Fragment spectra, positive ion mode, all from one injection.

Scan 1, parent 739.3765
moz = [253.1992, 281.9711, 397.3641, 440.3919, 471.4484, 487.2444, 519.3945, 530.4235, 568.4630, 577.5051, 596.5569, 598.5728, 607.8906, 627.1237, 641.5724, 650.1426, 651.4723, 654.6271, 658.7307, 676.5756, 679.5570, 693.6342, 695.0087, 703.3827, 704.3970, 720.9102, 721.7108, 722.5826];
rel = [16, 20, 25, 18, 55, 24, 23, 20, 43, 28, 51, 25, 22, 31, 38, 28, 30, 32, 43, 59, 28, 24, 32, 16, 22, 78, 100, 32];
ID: Unassigned. tR 12.2 min.

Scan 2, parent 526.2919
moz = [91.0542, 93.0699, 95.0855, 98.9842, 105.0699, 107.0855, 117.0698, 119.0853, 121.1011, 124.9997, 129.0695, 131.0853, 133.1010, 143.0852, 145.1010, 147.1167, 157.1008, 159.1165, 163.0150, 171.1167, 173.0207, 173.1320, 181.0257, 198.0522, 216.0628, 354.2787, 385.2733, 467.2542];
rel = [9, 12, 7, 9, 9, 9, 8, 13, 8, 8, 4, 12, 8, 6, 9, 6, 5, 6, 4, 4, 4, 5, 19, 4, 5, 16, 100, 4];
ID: LPE 22:6, C27H44NO7P, [M+H]+; lysophosphatidylethanolamine by its class-specific fragments. tR 15.0 min.
Annotated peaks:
- 91.0542 C7H7+
- 93.0699 C7H9+
- 95.0855 C7H11+
- 98.9842 H4O4P+
- 105.0699 C8H9+
- 107.0855 C8H11+
- 117.0698 C9H9+
- 119.0853 C9H11+
- 121.1011 C9H13+
- 129.0695 C10H9+
- 131.0853 C10H11+
- 133.1010 C10H13+
- 143.0852 C11H11+
- 145.1010 C11H13+
- 147.1167 C11H15+
- 157.1008 C12H13+
- 159.1165 C12H15+
- 163.0150 C5H8O4P+
- 171.1167 C13H15+
- 173.1320 C13H17+
- 181.0257 C5H10O5P+
- 216.0628 C5H15NO6P+
- 354.2787 C24H36NO+
- 385.2733 C25H37O3+

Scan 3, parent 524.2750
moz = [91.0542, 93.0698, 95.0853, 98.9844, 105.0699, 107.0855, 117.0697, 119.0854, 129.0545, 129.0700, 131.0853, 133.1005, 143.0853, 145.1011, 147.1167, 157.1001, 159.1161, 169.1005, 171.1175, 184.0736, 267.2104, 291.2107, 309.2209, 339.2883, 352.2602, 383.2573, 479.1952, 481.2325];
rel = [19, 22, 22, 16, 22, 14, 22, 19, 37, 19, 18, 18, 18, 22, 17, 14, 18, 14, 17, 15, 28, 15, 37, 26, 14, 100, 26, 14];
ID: Composition C27H43NO7P+; not identified further. Class: Glycerophospholipids. (p = 0.96). tR 8.0 min.
Annotated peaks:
- 91.0542 C7H7+
- 93.0698 C7H9+
- 95.0853 C7H11+
- 98.9844 H4O4P+
- 105.0699 C8H9+
- 107.0855 C8H11+
- 117.0697 C9H9+
- 119.0854 C9H11+
- 129.0545 C6H9O3+
- 129.0700 C10H9+
- 131.0853 C10H11+
- 133.1005 C10H13+
- 143.0853 C11H11+
- 145.1011 C11H13+
- 147.1167 C11H15+
- 159.1161 C12H15+
- 169.1005 C13H13+
- 171.1175 C13H15+
- 184.0736 C5H15NO4P+
- 267.2104 C20H27+
- 291.2107 C22H27+
- 309.2209 C22H29O+
- 339.2883 C21H39O3+
- 383.2573 C25H35O3+

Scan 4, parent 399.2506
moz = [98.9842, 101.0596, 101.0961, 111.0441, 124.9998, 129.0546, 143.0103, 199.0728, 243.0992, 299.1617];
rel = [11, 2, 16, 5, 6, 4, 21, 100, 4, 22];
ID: Level 3: C18H39O7P | [M+H]+ | Tri(butoxyethyl)phosphate or isomer | CCCCOCCOP(=O)(OCCOCCCC)OCCOCCCC. Class: Organic acids and derivatives > Organic phosphoric acids and derivatives. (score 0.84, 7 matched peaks). tR 11.9 min.
Annotated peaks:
- 98.9842 H4O4P+
- 101.0961 C6H13O+
- 124.9998 C2H6O4P+
- 143.0103 C2H8O5P+
- 199.0728 C6H16O5P+
- 243.0992 C8H20O6P+
- 299.1617 C12H28O6P+

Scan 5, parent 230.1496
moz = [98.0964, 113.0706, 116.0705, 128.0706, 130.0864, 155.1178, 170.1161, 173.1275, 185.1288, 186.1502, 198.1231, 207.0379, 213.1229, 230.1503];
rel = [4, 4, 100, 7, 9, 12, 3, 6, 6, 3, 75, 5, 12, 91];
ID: Composition C10H20N3O3+; not identified further. (p = 0.98). tR 4.0 min.
Annotated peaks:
- 113.0706 C5H9N2O+
- 116.0705 C5H10NO2+
- 128.0706 C6H10NO2+
- 130.0864 C6H12NO2+
- 155.1178 C8H15N2O+ (C2H5NO2 lost)
- 173.1275 C8H17N2O2+ (C2H3NO lost)
- 185.1288 C9H17N2O2+ (CH3NO lost)
- 198.1231 C9H16N3O2+ (CH4O lost)
- 213.1229 C10H17N2O3+ (NH3 lost)
- 230.1503 C10H20N3O3+ precursor

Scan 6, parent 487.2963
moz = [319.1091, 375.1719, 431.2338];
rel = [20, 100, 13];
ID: Ion C29H44O4P+, likely [M+H]+ of C29H43O4P; structure open. Class: Organic phosphoric acids and derivatives. (p = 0.94). tR 12.5 min.
Annotated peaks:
- 319.1091 C17H20O4P+
- 375.1719 C21H28O4P+
- 431.2338 C25H36O4P+ (C4H8 lost)
Chance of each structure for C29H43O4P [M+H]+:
- CC(C)(C)c1cc2c(c(C(C)(C)C)c1)OP(=O)(O)Oc1c(cc(C(C)(C)C)cc1C(C)(C)C)C2: 52%
- CC(C)(C)c1ccc2c(C(C)(C)C)c1Cc1c(C(C)(C)C)ccc(c1C(C)(C)C)OP(=O)(O)O2: 4%
- COP1(=O)Oc2c(cc(C(C)(C)C)cc2C(C)(C)C)-c2cc(C(C)(C)C)cc(C(C)(C)C)c2O1: 4%
- CC(C)(C)c1cc2c(c(C(C)(C)C)c1)Cc1c(cc(C(C)(C)C)cc1C(C)(C)C)OP(=O)(O)O2: 4%
- something else: 36%

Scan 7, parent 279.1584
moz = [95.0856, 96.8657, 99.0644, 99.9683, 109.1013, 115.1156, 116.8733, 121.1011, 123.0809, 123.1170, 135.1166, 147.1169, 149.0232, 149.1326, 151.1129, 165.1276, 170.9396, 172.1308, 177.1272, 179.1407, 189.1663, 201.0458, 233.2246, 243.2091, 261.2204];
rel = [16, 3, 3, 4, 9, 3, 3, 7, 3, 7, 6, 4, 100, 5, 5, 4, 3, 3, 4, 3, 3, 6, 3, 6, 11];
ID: Ion C16H23O4+, likely [M+H]+ of C16H22O4; structure open. Class: Benzene and substituted derivatives. (p = 0.96). tR 12.1 min.
Annotated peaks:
- 95.0856 C7H11+
- 109.1013 C8H13+
- 121.1011 C9H13+
- 123.1170 C9H15+
- 135.1166 C10H15+
- 147.1169 C11H15+
- 149.0232 C8H5O3+
- 149.1326 C11H17+
- 165.1276 C11H17O+
Chance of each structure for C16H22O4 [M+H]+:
- Dibutyl phthalate, CCCCOC(=O)c1ccccc1C(=O)OCCCC: 30%
- Diisobutyl phthalate, CC(C)COC(=O)c1ccccc1C(=O)OCC(C)C: 5%
- something else: 65%

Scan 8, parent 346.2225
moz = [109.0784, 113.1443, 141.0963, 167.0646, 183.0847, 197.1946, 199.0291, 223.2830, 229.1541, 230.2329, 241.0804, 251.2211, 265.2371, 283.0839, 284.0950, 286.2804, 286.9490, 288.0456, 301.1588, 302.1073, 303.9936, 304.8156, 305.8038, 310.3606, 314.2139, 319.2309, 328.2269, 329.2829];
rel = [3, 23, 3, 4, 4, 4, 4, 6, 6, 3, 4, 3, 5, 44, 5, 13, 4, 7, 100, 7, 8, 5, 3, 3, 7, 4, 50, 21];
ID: Unassigned. tR 7.9 min.

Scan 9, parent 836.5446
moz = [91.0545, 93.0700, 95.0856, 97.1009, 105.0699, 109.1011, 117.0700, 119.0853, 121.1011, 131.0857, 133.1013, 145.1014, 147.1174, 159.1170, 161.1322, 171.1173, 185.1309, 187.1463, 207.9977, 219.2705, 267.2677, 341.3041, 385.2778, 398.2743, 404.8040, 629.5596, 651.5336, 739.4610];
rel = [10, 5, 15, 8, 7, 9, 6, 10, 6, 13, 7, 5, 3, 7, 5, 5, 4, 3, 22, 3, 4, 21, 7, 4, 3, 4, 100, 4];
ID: Fragments are those of a phosphatidylserine. Mass fits PS 40:6, C46H78NO10P, as [M+H]+. tR 9.2 min.
Annotated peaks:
- 91.0545 C7H7+
- 93.0700 C7H9+
- 95.0856 C7H11+
- 97.1009 C7H13+
- 105.0699 C8H9+
- 109.1011 C8H13+
- 117.0700 C9H9+
- 119.0853 C9H11+
- 121.1011 C9H13+
- 131.0857 C10H11+
- 133.1013 C10H13+
- 145.1014 C11H13+
- 159.1170 C12H15+
- 161.1322 C12H17+
- 171.1173 C13H15+
- 267.2677 C18H35O+
- 341.3041 C21H41O3+

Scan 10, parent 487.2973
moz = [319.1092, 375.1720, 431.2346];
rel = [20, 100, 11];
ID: Ion C29H44O4P+, likely [M+H]+ of C29H43O4P; structure open. Class: Organic phosphoric acids and derivatives. (p = 0.94). tR 13.5 min.
Annotated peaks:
- 319.1092 C17H20O4P+
- 375.1720 C21H28O4P+
- 431.2346 C25H36O4P+ (C4H8 lost)
Chance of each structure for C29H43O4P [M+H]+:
- CC(C)(C)c1cc2c(c(C(C)(C)C)c1)OP(=O)(O)Oc1c(cc(C(C)(C)C)cc1C(C)(C)C)C2: 52%
- CC(C)(C)c1ccc2c(C(C)(C)C)c1Cc1c(C(C)(C)C)ccc(c1C(C)(C)C)OP(=O)(O)O2: 4%
- COP1(=O)Oc2c(cc(C(C)(C)C)cc2C(C)(C)C)-c2cc(C(C)(C)C)cc(C(C)(C)C)c2O1: 4%
- CC(C)(C)c1cc2c(c(C(C)(C)C)c1)Cc1c(cc(C(C)(C)C)cc1C(C)(C)C)OP(=O)(O)O2: 4%
- something else: 36%

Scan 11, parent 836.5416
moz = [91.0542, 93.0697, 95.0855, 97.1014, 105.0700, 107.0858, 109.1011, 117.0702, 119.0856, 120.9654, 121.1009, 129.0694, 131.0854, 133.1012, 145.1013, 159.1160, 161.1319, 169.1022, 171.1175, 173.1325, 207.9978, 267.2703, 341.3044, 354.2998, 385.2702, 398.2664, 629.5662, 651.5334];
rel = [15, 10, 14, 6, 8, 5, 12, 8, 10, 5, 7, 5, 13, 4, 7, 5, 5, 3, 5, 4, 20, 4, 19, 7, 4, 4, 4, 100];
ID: Lipid: PS 40:6 (C46H78NO10P, [M+H]+). Sum composition; the individual chains are not resolved. tR 10.3 min.
Annotated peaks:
- 91.0542 C7H7+
- 93.0697 C7H9+
- 95.0855 C7H11+
- 97.1014 C7H13+
- 105.0700 C8H9+
- 107.0858 C8H11+
- 109.1011 C8H13+
- 117.0702 C9H9+
- 119.0856 C9H11+
- 121.1009 C9H13+
- 129.0694 C10H9+
- 131.0854 C10H11+
- 133.1012 C10H13+
- 145.1013 C11H13+
- 159.1160 C12H15+
- 161.1319 C12H17+
- 171.1175 C13H15+
- 173.1325 C13H17+
- 341.3044 C21H41O3+
- 354.2998 C21H40NO3+
- 629.5662 C45H73O+

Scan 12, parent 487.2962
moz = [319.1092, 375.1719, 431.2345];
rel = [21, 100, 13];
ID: Ion C29H44O4P+, likely [M+H]+ of C29H43O4P; structure open. Class: Organic phosphoric acids and derivatives. (p = 0.93). tR 11.5 min.
Annotated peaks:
- 319.1092 C17H20O4P+
- 375.1719 C21H28O4P+
- 431.2345 C25H36O4P+ (C4H8 lost)
Chance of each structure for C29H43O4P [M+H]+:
- CC(C)(C)c1cc2c(c(C(C)(C)C)c1)OP(=O)(O)Oc1c(cc(C(C)(C)C)cc1C(C)(C)C)C2: 52%
- CC(C)(C)c1ccc2c(C(C)(C)C)c1Cc1c(C(C)(C)C)ccc(c1C(C)(C)C)OP(=O)(O)O2: 4%
- COP1(=O)Oc2c(cc(C(C)(C)C)cc2C(C)(C)C)-c2cc(C(C)(C)C)cc(C(C)(C)C)c2O1: 4%
- CC(C)(C)c1cc2c(c(C(C)(C)C)c1)Cc1c(cc(C(C)(C)C)cc1C(C)(C)C)OP(=O)(O)O2: 4%
- something else: 36%

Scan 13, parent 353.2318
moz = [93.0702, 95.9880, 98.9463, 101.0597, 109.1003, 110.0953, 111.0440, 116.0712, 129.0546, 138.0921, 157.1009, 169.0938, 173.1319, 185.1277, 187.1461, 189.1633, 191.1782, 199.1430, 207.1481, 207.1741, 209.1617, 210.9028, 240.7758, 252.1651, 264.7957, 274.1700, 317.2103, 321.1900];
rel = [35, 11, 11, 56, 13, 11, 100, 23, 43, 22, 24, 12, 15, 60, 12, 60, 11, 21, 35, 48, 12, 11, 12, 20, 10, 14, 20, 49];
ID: Composition C20H33O5+; not identified further. (p = 0.93). tR 4.0 min.
Annotated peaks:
- 93.0702 C7H9+
- 101.0597 C5H9O2+
- 109.1003 C8H13+
- 111.0440 C6H7O2+
- 129.0546 C6H9O3+
- 157.1009 C12H13+
- 173.1319 C13H17+
- 189.1633 C14H21+
- 207.1741 C14H23O+
- 317.2103 C20H29O3+ (2 H2O lost)

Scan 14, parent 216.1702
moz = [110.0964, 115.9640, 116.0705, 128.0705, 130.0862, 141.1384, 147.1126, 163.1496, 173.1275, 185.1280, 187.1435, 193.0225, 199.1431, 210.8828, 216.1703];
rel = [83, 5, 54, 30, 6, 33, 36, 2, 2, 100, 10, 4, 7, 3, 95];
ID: Ion C10H22N3O2+, likely [M+H]+ of C10H21N3O2; structure open. Class: Carboxylic acids and derivatives. (p = 0.82). tR 4.7 min.
Annotated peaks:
- 110.0964 C7H12N+
- 116.0705 C5H10NO2+
- 128.0705 C6H10NO2+ (C4H12N2 lost)
- 130.0862 C6H12NO2+ (C4H10N2 lost)
- 141.1384 C8H17N2+ (C2H5NO2 lost)
- 147.1126 C6H15N2O2+ (C4H7N lost)
- 185.1280 C9H17N2O2+ (CH5N lost)
- 187.1435 C9H19N2O2+ (CH3N lost)
- 199.1431 C10H19N2O2+ (NH3 lost)
- 216.1703 C10H22N3O2+ precursor

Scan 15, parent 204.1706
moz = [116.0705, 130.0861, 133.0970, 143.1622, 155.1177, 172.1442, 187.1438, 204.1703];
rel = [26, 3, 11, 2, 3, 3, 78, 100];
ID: Composition C9H22N3O2+; not identified further. (p = 0.99). tR 7.7 min.
Annotated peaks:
- 116.0705 C5H10NO2+ (C4H12N2 lost)
- 130.0861 C6H12NO2+ (C3H10N2 lost)
- 133.0970 C5H13N2O2+ (C4H9N lost)
- 155.1177 C8H15N2O+ (CH7NO lost)
- 187.1438 C9H19N2O2+ (NH3 lost)
- 204.1703 C9H22N3O2+ precursor
Chance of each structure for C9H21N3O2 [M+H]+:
- methyl N-[3-(4-aminobutylamino)propyl]carbamate, COC(=O)NCCCNCCCCN: 10%
- NCCCNCCCCNC(=O)CO (in silico): 3%
- methyl N-[4-(3-aminopropylamino)butyl]carbamate, COC(=O)NCCCCNCCCN (in silico): 3%
- something else: 84%

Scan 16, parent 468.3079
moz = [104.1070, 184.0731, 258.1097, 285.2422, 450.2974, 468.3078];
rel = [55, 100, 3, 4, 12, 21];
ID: Lipid: LPC 14:0 (C22H46NO7P, [M+H]+). tR 12.8 min.
Annotated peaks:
- 104.1070 C5H14NO+
- 184.0731 C5H15NO4P+
- 285.2422 C17H33O3+
- 450.2974 C22H45NO6P+ (H2O lost)
- 468.3078 C22H47NO7P+ precursor

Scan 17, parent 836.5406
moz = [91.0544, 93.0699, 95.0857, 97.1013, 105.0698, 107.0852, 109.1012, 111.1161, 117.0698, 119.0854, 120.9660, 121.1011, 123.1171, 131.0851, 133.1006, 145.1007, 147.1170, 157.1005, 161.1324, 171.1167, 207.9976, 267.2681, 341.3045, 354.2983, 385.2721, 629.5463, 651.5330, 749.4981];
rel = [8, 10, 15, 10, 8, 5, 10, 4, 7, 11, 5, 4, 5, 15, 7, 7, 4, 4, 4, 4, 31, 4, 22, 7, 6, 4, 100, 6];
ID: [M+H]+ of PS 40:6, C46H78NO10P (rule-based lipid annotation). tR 13.0 min.
Annotated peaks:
- 91.0544 C7H7+
- 93.0699 C7H9+
- 95.0857 C7H11+
- 97.1013 C7H13+
- 105.0698 C8H9+
- 107.0852 C8H11+
- 109.1012 C8H13+
- 117.0698 C9H9+
- 119.0854 C9H11+
- 121.1011 C9H13+
- 123.1171 C9H15+
- 131.0851 C10H11+
- 133.1006 C10H13+
- 145.1007 C11H13+
- 147.1170 C11H15+
- 171.1167 C13H15+
- 267.2681 C18H35O+
- 341.3045 C21H41O3+

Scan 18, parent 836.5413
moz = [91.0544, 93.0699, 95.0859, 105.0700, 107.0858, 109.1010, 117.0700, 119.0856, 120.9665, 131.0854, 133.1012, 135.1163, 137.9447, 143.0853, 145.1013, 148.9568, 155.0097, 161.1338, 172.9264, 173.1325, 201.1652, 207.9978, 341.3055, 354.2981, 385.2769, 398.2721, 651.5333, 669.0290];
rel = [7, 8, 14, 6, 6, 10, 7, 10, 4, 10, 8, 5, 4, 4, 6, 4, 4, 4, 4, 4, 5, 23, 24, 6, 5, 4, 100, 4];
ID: Level 3: PS 40:6 | C46H78NO10P | [M+H]+. tR 8.2 min.
Annotated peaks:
- 91.0544 C7H7+
- 93.0699 C7H9+
- 95.0859 C7H11+
- 105.0700 C8H9+
- 107.0858 C8H11+
- 109.1010 C8H13+
- 117.0700 C9H9+
- 119.0856 C9H11+
- 131.0854 C10H11+
- 133.1012 C10H13+
- 135.1163 C10H15+
- 143.0853 C11H11+
- 145.1013 C11H13+
- 155.0097 C3H8O5P+
- 173.1325 C13H17+
- 341.3055 C21H41O3+

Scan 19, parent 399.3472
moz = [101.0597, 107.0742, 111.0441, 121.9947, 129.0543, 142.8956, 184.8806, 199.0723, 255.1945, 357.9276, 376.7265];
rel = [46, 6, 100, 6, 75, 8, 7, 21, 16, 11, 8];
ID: Ion C24H47O4+, likely [M+H]+ of C24H46O4; structure open. Class: Fatty Acyls. (p = 0.95). tR 1.0 min.
Annotated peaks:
- 101.0597 C5H9O2+
- 111.0441 C6H7O2+
- 129.0543 C6H9O3+
- 255.1945 C15H27O3+
Chance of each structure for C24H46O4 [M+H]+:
- bis(7-methyloctyl) hexanedioate, CC(C)CCCCCCOC(=O)CCCCC(=O)OCCCCCCC(C)C: 16%
- 6-octadecoxy-6-oxohexanoic acid, CCCCCCCCCCCCCCCCCCOC(=O)CCCCC(=O)O: 4%
- something else: 80%

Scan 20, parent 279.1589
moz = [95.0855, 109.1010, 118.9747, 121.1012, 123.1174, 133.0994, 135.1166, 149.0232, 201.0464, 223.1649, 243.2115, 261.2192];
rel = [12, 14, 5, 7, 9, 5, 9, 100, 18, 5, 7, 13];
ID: Ion C16H23O4+, likely [M+H]+ of C16H22O4; structure open. Class: Benzene and substituted derivatives. (p = 0.99). tR 7.5 min.
Annotated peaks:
- 95.0855 C7H11+
- 109.1010 C8H13+
- 121.1012 C9H13+
- 123.1174 C9H15+
- 135.1166 C10H15+
- 149.0232 C8H5O3+
Chance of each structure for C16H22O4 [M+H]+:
- Dibutyl phthalate, CCCCOC(=O)c1ccccc1C(=O)OCCCC: 30%
- Diisobutyl phthalate, CC(C)COC(=O)c1ccccc1C(=O)OCC(C)C: 5%
- something else: 65%

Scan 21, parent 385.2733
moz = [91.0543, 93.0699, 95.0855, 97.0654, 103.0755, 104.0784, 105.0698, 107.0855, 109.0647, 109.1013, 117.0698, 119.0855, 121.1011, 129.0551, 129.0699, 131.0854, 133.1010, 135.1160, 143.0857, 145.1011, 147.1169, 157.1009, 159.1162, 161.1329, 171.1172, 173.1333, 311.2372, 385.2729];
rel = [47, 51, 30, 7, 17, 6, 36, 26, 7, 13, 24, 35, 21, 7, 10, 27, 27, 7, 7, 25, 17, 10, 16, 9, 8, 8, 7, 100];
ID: Composition C25H37O3+; not identified further. (p = 1.00). tR 11.3 min.
Annotated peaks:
- 91.0543 C7H7+
- 93.0699 C7H9+
- 95.0855 C7H11+
- 97.0654 C6H9O+
- 103.0755 C5H11O2+
- 105.0698 C8H9+
- 107.0855 C8H11+
- 109.0647 C7H9O+
- 109.1013 C8H13+
- 117.0698 C9H9+
- 119.0855 C9H11+
- 121.1011 C9H13+
- 129.0551 C6H9O3+
- 129.0699 C10H9+
- 131.0854 C10H11+
- 133.1010 C10H13+
- 135.1160 C10H15+
- 143.0857 C11H11+
- 145.1011 C11H13+
- 147.1169 C11H15+
- 157.1009 C12H13+
- 159.1162 C12H15+
- 161.1329 C12H17+
- 171.1172 C13H15+
- 173.1333 C13H17+
- 311.2372 C22H31O+ (C3H6O2 lost)
- 385.2729 C25H37O3+ precursor

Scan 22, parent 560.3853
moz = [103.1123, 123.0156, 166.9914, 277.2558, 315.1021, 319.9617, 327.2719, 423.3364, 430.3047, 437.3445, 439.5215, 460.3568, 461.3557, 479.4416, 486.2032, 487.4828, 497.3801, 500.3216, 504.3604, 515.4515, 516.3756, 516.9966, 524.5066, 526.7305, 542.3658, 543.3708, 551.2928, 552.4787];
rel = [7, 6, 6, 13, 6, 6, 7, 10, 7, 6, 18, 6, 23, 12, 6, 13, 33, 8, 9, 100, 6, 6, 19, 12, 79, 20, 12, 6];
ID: No annotation. tR 10.4 min.

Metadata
Species: Mus musculus
MS platform: LTQ Orbitrap Velos Pro
Time: 7 days
Method: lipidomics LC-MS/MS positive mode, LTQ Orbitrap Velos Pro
Material: lung
Dataset: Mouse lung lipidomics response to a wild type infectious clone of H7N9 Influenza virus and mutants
Keywords: omics, lipidomics, H7N9
MassIVE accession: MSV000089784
